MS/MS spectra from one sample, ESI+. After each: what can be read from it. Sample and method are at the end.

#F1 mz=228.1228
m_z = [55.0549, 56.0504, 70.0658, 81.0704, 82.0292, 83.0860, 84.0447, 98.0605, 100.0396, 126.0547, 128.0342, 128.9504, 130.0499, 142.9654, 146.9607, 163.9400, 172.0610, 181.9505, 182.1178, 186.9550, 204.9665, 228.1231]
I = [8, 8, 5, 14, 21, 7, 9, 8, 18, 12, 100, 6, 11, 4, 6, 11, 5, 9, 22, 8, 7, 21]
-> Composition C11H18NO4+; not identified further. (p = 0.99). It comes off at 63 s.
Fragment ions: 55.0549: C4H7+ (loss of C7H11NO4); 56.0504: C3H6N+ (loss of C8H12O4); 70.0658: C4H8N+ (loss of C7H10O4); 81.0704: C6H9+ (loss of C5H9NO4); 82.0292: C4H4NO+ (loss of C7H14O3); 83.0860: C6H11+ (loss of C5H7NO4); 84.0447: C4H6NO+ (loss of C7H12O3); 98.0605: C5H8NO+ (loss of C6H10O3); 100.0396: C4H6NO2+ (loss of C7H12O2); 126.0547: C6H8NO2+ (loss of C5H10O2); 128.0342: C5H6NO3+ (loss of C6H12O); 130.0499: C5H8NO3+ (loss of C6H10O); 172.0610: C7H10NO4+ (loss of C4H8); 182.1178: C10H16NO2+ (loss of CH2O2); 228.1231: C11H18NO4+ (precursor)
Possible structures for C11H17NO4 [M+H]+ (probability): 17% CC1(C)OC(=CC=NCC(=O)O)OC1(C)C; 83% none of these

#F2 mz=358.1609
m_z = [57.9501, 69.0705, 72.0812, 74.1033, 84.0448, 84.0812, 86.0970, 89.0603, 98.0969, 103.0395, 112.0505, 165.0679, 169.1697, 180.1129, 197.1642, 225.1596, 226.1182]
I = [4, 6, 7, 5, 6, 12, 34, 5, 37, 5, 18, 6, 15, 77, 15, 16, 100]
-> C15H24N3O7+; most likely C15H23N3O7 as [M+H]+. No structure assigned. (p = 0.91). It comes off at 63 s.
Fragment ions: 69.0705: C5H9+; 72.0812: C4H10N+; 84.0448: C4H6NO+; 84.0812: C5H10N+; 86.0970: C5H12N+; 89.0603: C4H9O2+; 98.0969: C6H12N+; 103.0395: C4H7O3+; 112.0505: C4H6N3O+; 169.1697: C10H21N2+ (loss of C5H3NO7); 180.1129: C9H14N3O+ (loss of C6H10O6); 197.1642: C11H21N2O+ (loss of C4H3NO6); 225.1596: C12H21N2O2+ (loss of C3H3NO5); 226.1182: C10H16N3O3+ (loss of C5H8O4)

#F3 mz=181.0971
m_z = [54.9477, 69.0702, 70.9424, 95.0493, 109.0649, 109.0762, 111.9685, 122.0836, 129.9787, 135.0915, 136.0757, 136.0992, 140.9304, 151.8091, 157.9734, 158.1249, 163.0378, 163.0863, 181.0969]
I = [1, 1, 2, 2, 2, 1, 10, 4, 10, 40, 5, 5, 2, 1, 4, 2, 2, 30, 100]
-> Composition C9H13N2O2+; not identified further. (p = 1.00). It comes off at 64 s.
Fragment ions: 109.0649: C7H9O+ (loss of C2H4N2O); 122.0836: C7H10N2+•; 135.0915: C8H11N2+ (loss of CH2O2); 136.0757: C8H10NO+ (loss of CH3NO); 136.0992: C8H12N2+•; 163.0863: C9H11N2O+ (loss of H2O); 181.0969: C9H13N2O2+ (precursor)

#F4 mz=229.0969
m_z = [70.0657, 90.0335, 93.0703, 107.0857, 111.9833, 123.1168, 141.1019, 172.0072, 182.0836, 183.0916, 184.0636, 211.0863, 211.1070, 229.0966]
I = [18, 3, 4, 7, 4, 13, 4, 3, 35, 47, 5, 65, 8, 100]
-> C13H13N2O2+; most likely C13H12N2O2 as [M+H]+. No structure assigned. (p = 0.90). It comes off at 64 s.
Fragment ions: 70.0657: C4H8N+ (loss of C9H5NO2); 90.0335: C6H4N+ (loss of C7H9NO2); 93.0703: C7H9+ (loss of C6H4N2O2); 182.0836: C12H10N2+•; 183.0916: C12H11N2+ (loss of CH2O2); 211.0863: C13H11N2O+ (loss of H2O); 229.0966: C13H13N2O2+ (precursor)

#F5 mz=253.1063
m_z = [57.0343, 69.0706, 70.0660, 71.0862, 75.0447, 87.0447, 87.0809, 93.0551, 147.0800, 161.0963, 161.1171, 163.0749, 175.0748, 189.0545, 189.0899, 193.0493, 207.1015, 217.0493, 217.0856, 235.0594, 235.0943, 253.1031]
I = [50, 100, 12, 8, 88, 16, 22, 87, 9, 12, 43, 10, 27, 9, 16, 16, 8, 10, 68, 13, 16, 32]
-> Level 4: C13H16O5 | [M+H]+. It comes off at 64 s.
Fragment ions: 57.0343: C3H5O+ (loss of C10H12O4); 69.0706: C5H9+ (loss of C8H8O5); 71.0862: C5H11+ (loss of C8H6O5); 75.0447: C3H7O2+ (loss of C10H10O3); 87.0447: C4H7O2+ (loss of C9H10O3); 87.0809: C5H11O+ (loss of C8H6O4); 93.0551: C3H9O3+ (loss of C10H8O2); 147.0800: C10H11O+ (loss of C3H6O4); 161.0963: C11H13O+ (loss of C2H4O4); 163.0749: C10H11O2+ (loss of C3H6O3); 175.0748: C11H11O2+ (loss of C2H6O3); 189.0545: C11H9O3+ (loss of C2H8O2); 193.0493: C10H9O4+ (loss of C3H8O); 207.1015: C12H15O3+ (loss of CH2O2); 217.0856: C13H13O3+ (loss of 2 H2O)

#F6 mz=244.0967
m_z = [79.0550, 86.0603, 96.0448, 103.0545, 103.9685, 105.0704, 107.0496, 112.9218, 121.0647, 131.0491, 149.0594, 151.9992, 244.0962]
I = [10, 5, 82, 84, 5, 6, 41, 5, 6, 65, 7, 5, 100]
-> Composition C14H14NO3+; not identified further. Class: Phenylpropanoic acids. (p = 0.94). It comes off at 65 s.
Fragment ions: 79.0550: C6H7+ (loss of C8H7NO3); 86.0603: C4H8NO+ (loss of C10H6O2); 96.0448: C5H6NO+ (loss of C9H8O2); 103.0545: C8H7+ (loss of C6H7NO3); 105.0704: C8H9+ (loss of C6H5NO3); 107.0496: C7H7O+ (loss of C7H7NO2); 121.0647: C8H9O+ (loss of C6H5NO2); 131.0491: C9H7O+ (loss of C5H7NO2); 149.0594: C9H9O2+ (loss of C5H5NO); 244.0962: C14H14NO3+ (precursor)
Possible structures for C14H14NO3 [M]+ (probability): 30% 2-(3-hydroxypyridin-1-ium-1-yl)-3-phenylpropanoate, O=C(O)C(Cc1ccccc1)[n+]1cccc(O)c1; 70% none of these

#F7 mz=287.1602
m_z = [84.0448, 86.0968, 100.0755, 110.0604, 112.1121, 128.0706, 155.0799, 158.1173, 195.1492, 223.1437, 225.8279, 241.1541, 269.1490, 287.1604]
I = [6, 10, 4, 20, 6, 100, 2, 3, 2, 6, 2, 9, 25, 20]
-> C13H23N2O5+; most likely C13H22N2O5 as [M+H]+. No structure assigned. (p = 0.73). It comes off at 66 s.
Fragment ions: 84.0448: C4H6NO+; 86.0968: C5H12N+; 110.0604: C6H8NO+ (loss of C7H15NO4); 112.1121: C7H14N+ (loss of C6H9NO5); 128.0706: C6H10NO2+ (loss of C7H13NO3); 223.1437: C12H19N2O2+ (loss of CH2O2 + H2O); 241.1541: C12H21N2O3+ (loss of CH2O2); 269.1490: C13H21N2O4+ (loss of H2O); 287.1604: C13H23N2O5+ (precursor)

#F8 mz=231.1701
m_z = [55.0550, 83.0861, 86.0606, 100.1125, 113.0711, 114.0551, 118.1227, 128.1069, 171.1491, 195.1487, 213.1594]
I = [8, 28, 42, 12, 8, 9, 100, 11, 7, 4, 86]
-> C11H23N2O3+; most likely C11H22N2O3 as [M+H]+. No structure assigned. (p = 0.99). It comes off at 66 s.
Fragment ions: 55.0550: C4H7+ (loss of C7H16N2O3); 83.0861: C6H11+ (loss of C5H12N2O3); 86.0606: C4H8NO+ (loss of C7H15NO2); 100.1125: C6H14N+ (loss of C5H9NO3); 113.0711: C5H9N2O+ (loss of C6H14O2); 114.0551: C5H8NO2+ (loss of C6H15NO); 118.1227: C6H16NO+ (loss of C5H7NO2); 128.1069: C7H14NO+ (loss of C4H9NO2); 171.1491: C9H19N2O+ (loss of C2H4O2); 195.1487: C11H19N2O+ (loss of 2 H2O); 213.1594: C11H21N2O2+ (loss of H2O)
Possible structures for C11H22N2O3 [M+H]+ (probability): 6% 2-acetamido-N-(1-hydroxy-4-methylpentan-2-yl)propanamide, CC(=O)NC(C)C(=O)NC(CO)CC(C)C; 5% 2-acetamido-N-(1-hydroxy-4-methylpentan-3-yl)propanamide, CC(=O)NC(C)C(=O)NC(CCO)C(C)C; 89% none of these

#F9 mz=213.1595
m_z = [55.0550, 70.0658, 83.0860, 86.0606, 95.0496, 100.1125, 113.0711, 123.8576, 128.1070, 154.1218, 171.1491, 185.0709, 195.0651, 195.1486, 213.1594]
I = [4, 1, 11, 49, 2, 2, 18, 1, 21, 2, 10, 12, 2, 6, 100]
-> Composition C11H21N2O2+; not identified further. Class: Carboxylic acids and derivatives. (p = 0.99). It comes off at 66 s.
Fragment ions: 55.0550: C4H7+ (loss of C7H14N2O2); 83.0860: C6H11+ (loss of C5H10N2O2); 86.0606: C4H8NO+ (loss of C7H13NO); 113.0711: C5H9N2O+ (loss of C6H12O); 128.1070: C7H14NO+ (loss of C4H7NO); 171.1491: C9H19N2O+ (loss of C2H2O); 195.1486: C11H19N2O+ (loss of H2O); 213.1594: C11H21N2O2+ (precursor)

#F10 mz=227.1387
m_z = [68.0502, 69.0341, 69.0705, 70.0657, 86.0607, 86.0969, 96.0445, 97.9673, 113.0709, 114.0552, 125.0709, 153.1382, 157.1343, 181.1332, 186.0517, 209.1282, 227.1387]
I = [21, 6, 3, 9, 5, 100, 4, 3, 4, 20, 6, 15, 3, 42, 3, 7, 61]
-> C11H19N2O3+; most likely C11H18N2O3 as [M+H]+. No structure assigned. (p = 0.93). It comes off at 67 s.
Fragment ions: 68.0502: C4H6N+ (loss of C7H13NO3); 69.0341: C4H5O+ (loss of C7H14N2O2); 70.0657: C4H8N+ (loss of C7H11NO3); 86.0607: C4H8NO+ (loss of C7H11NO2); 86.0969: C5H12N+ (loss of C6H7NO3); 114.0552: C5H8NO2+ (loss of C6H11NO); 125.0709: C6H9N2O+ (loss of C5H10O2); 153.1382: C9H17N2+ (loss of C2H2O3); 181.1332: C10H17N2O+ (loss of CH2O2); 209.1282: C11H17N2O2+ (loss of H2O); 227.1387: C11H19N2O3+ (precursor)
Possible structures for C11H18N2O3 [M+H]+ (probability): 7% CC(C)CC1NC(=O)C2C(O)CCN2C1=O; 6% CCC(C)C1NC(=O)C2C(O)CCN2C1=O; 5% CC(C)CC1N=C(O)C2CCC(O)N2C1=O; 4% Staphyloamide A, CCC(C)C1NC(=O)C2(O)CCCN2C1=O; 78% none of these

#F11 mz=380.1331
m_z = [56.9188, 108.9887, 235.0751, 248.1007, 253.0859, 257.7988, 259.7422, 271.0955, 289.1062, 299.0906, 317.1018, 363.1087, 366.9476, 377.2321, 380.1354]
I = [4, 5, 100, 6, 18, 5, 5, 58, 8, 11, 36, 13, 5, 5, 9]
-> C18H22NO8+; most likely C18H18O8 as [M+NH4]+. No structure assigned. (p = 0.96). It comes off at 67 s.
Fragment ions: 235.0751: C16H11O2+ (loss of C2H11NO6); 253.0859: C16H13O3+ (loss of C2H9NO5); 271.0955: C16H15O4+ (loss of C2H7NO4); 289.1062: C16H17O5+ (loss of C2H5NO3); 299.0906: C17H15O5+ (loss of CH7NO3); 317.1018: C17H17O6+ (loss of CH5NO2); 363.1087: C18H19O8+ (loss of NH3); 380.1354: C18H22NO8+ (precursor)

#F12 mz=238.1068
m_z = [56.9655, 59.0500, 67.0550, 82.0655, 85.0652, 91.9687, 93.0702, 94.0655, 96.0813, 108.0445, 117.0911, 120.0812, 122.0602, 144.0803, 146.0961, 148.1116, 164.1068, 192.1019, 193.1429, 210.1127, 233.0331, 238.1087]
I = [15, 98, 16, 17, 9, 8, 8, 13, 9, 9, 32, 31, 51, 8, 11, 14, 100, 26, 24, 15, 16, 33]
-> C12H16NO4+; most likely C12H15NO4 as [M+H]+. No structure assigned. (p = 0.74). It comes off at 67 s.
Fragment ions: 59.0500: C3H7O+ (loss of C9H9NO3); 67.0550: C5H7+ (loss of C7H9NO4); 82.0655: C5H8N+ (loss of C7H8O4); 85.0652: C5H9O+ (loss of C7H7NO3); 93.0702: C7H9+ (loss of C5H7NO4); 94.0655: C6H8N+ (loss of C6H8O4); 96.0813: C6H10N+ (loss of C6H6O4); 108.0445: C6H6NO+ (loss of C6H10O3); 117.0911: C6H13O2+ (loss of C6H3NO2); 120.0812: C8H10N+ (loss of C4H6O4); 122.0602: C7H8NO+ (loss of C5H8O3); 144.0803: C10H10N+ (loss of C2H6O4); 146.0961: C10H12N+ (loss of C2H4O4); 148.1116: C10H14N+ (loss of C2H2O4); 164.1068: C10H14NO+ (loss of C2H2O3); 192.1019: C11H14NO2+ (loss of CH2O2); 210.1127: C11H16NO3+ (loss of CO); 238.1087: C12H16NO4+ (precursor)
Possible structures for C12H15NO4 [M+H]+ (probability): 30% CC1OC(=O)C(n2c(C=O)ccc2CO)C1C; 4% CC1OC(=O)Cn2c(C=O)ccc2C(O)C1C; 3% CC(CO)CC1C(=O)OCc2ccc(C=O)n21 (in silico); 63% none of these

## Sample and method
Source: Solanum tuberosum
Acquired on: Orbitrap
Extract: methanol with 1% acetic acid
Material: tuber skin (periderm)
